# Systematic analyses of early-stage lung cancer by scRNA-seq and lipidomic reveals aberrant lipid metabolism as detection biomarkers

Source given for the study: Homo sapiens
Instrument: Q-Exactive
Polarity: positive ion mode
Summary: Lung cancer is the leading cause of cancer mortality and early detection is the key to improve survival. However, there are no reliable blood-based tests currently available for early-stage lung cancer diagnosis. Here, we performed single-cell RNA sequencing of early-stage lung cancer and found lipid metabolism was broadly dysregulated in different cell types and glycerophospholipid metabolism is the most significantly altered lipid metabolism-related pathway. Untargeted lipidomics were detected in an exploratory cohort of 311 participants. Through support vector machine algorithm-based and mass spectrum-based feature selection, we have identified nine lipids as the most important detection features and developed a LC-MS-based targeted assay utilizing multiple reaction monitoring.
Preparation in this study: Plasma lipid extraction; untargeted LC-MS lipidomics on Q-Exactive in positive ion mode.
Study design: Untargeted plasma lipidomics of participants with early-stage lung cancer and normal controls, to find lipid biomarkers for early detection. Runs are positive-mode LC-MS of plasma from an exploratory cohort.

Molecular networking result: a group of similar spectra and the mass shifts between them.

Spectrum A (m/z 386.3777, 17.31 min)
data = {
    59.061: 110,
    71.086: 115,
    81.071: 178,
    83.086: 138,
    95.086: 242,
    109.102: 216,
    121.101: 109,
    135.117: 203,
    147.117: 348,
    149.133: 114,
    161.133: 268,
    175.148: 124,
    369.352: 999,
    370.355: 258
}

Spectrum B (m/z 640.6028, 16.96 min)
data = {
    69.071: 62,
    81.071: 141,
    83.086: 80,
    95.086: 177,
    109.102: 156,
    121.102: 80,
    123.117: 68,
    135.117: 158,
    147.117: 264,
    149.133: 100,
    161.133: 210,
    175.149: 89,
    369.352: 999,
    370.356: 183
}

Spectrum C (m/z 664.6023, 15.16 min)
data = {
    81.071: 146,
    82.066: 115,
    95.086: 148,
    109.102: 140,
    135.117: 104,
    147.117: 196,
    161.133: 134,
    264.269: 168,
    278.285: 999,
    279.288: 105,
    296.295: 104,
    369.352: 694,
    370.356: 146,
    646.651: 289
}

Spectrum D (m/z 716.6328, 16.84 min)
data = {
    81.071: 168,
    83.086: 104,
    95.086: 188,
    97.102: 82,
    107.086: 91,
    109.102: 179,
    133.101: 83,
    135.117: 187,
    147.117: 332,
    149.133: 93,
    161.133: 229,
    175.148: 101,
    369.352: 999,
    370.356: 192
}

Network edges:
D vs B: delta m/z 76.030, +C6H4
B vs A: delta m/z 254.225, +C16H30O2
C vs B: delta m/z 24.000, +C2

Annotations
B: Peaks explained: 369.352 C27H45+, 147.117 C11H15+. Lipid: CE 16:1 (C43H74O2, [M+NH4]+).
D: [M+NH4]+ of CE 22:5, C49H78O2 (rule-based lipid annotation).
A: Composition C27H48N+; not identified further. Likely class: Steroids and steroid derivatives.
C: Composition C45H78NO2+; not identified further. Likely class: Steroids and steroid derivatives.
